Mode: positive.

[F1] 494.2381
107.0491 ... 1000 (C7H7O+)
133.0647 ... 674 (C9H9O+)
297.1477 ... 147 (C19H21O3+ (C6H15NO6 lost))
191.1066 ... 126 (C12H15O2+)
177.0910 ... 122 (C11H13O2+)
149.0598 ... 82 (C9H9O2+)
108.0525 ... 70
134.0681 ... 56
165.0911 ... 34 (C10H13O2+)
298.1512 ... 33
315.1587 ... 33 (C19H23O4+ (C6H13NO5 lost))
121.0648 ... 26 (C8H9O+)
279.1374 ... 21
Annotation: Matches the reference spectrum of 1,7-bis(4-hydroxyphenyl)-5-[(2R,3R,4S,5S,6R)-3,4,5-trihydroxy-6-(hydroxymethyl)oxan-2-yl]oxyheptan-3-one. Formula C25H32O9, ion [M+NH4]+, structure O=C(CCc1ccc(O)cc1)CC(CCc1ccc(O)cc1)OC1OC(CO)C(O)C(O)C1O. Isomers are not excluded. tR 2.3 min.

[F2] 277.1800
183.1380 ... 1000 (C11H19O2+ (C6H6O lost))
71.0494 ... 320 (C4H7O+)
243.1590 ... 287
73.0650 ... 274 (C4H9O+)
99.0804 ... 268 (C6H11O+ (C11H14O2 lost))
93.0699 ... 267 (C7H9+ (C10H16O3 lost))
165.1274 ... 258 (C11H17O+ (C6H8O2 lost))
107.0855 ... 197 (C8H11+ (C9H14O3 lost))
95.0855 ... 181 (C7H11+ (C10H14O3 lost))
97.0648 ... 166 (C6H9O+ (C11H16O2 lost))
147.1167 ... 158 (C11H15+ (C6H10O3 lost))
99.0440 ... 152 (C5H7O2+ (C12H18O lost))
125.0960 ... 149
159.1169 ... 147 (C12H15+ (C5H10O3 lost))
135.0803 ... 146
109.0648 ... 144 (C7H9O+ (C10H16O2 lost))
81.0700 ... 139 (C6H9+ (C11H16O3 lost))
149.0962 ... 134 (C10H13O+ (C7H12O2 lost))
Annotation: Composition C17H25O3+; not identified further. tR 2.3 min.

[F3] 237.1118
237.1113 ... 1000 (precursor)
122.0728 ... 768 (C8H10O+•)
173.0961 ... 741 (C12H13O+ (CH2O2 + H2O lost))
201.0910 ... 697 (C13H13O2+ (2 H2O lost))
219.1018 ... 692 (C13H15O3+ (H2O lost))
121.0648 ... 653 (C8H9O+ (C5H8O3 lost))
125.0597 ... 649 (C7H9O2+ (C6H8O2 lost))
159.0805 ... 435 (C11H11O+ (C2H6O3 lost))
145.1012 ... 407 (C11H13+ (C2H4O4 lost))
109.0648 ... 341 (C7H9O+ (C6H8O3 lost))
191.1066 ... 322 (C12H15O2+ (CH2O2 lost))
99.0440 ... 252 (C5H7O2+ (C8H10O2 lost))
135.0803 ... 238
93.0699 ... 231 (C7H9+ (C6H8O4 lost))
95.0491 ... 219 (C6H7O+ (C7H10O3 lost))
131.0855 ... 211 (C10H11+ (C3H6O4 lost))
81.0700 ... 203 (C6H9+ (C7H8O4 lost))
105.0699 ... 198 (C8H9+ (C5H8O4 lost))
Annotation: Composition C13H17O4+; not identified further. tR 2.3 min.

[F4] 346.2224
137.0597 ... 1000 (C8H9O2+)
293.1740 ... 654 (C17H25O4+ (2 H2O + NH3 lost))
99.0440 ... 530 (C5H7O2+)
107.0491 ... 431 (C7H7O+)
311.1842 ... 414 (C17H27O5+ (H2O + NH3 lost))
163.0753 ... 404 (C10H11O2+ (C7H21NO4 lost))
209.1171 ... 393
125.0961 ... 323
131.0491 ... 297 (C9H7O+)
299.0906 ... 258
167.1066 ... 257 (C10H15O2+ (C7H17NO4 lost))
125.0597 ... 257 (C7H9O2+)
107.0855 ... 255 (C8H11+)
143.1067 ... 241 (C8H15O2+)
95.0491 ... 210 (C6H7O+)
275.1637 ... 205 (C17H23O3+ (H9NO3 lost))
95.0855 ... 199 (C7H11+)
329.1967 ... 192 (C17H29O6+ (NH3 lost))
Annotation: Likely formula C17H28O6 ([M+NH4]+, ion C17H32NO6+). tR 2.3 min.

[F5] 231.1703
85.0397 ... 1000 (C3H5N2O+ (C8H18O2 lost))
231.1703 ... 842 (precursor)
142.1227 ... 488 (C8H16NO+ (C3H7NO2 lost))
87.0553 ... 296 (C3H7N2O+ (C8H16O2 lost))
74.0603 ... 277
114.1277 ... 211 (C7H16N+ (C4H7NO3 lost))
71.0858 ... 190 (C5H11+ (C6H12N2O3 lost))
99.0804 ... 179 (C6H11O+ (C5H12N2O2 lost))
88.0757 ... 139 (C4H10NO+ (C7H13NO2 lost))
169.0860 ... 129
125.0961 ... 122
213.1115 ... 121
107.0855 ... 107 (C8H11+ (C3H12N2O3 lost))
185.1285 ... 104 (C9H17N2O2+ (C2H6O lost))
171.1379 ... 102 (C10H19O2+ (CH4N2O lost))
151.0753 ... 97
117.0658 ... 90 (C4H9N2O2+ (C7H14O lost))
143.1067 ... 84 (C8H15O2+ (C3H8N2O lost))
Annotation: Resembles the [M+NH4]+ spectrum of prima-1 (O=C1C2CCN(CC2)C1(CO)CO, m/z 203.1390); the precursor differs by +C2H4. Likely C11H19NO3, observed as [M+NH4]+. Treat the relationship as a lead only. tR 2.3 min.

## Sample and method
Source: Homo sapiens
MS platform: Q Exactive
Sample: method: C18 reverse phase, positive ESI, Q Exactive; extract: ethanol-water (9:1); time: day 5; material: oral cavity swab
Accession: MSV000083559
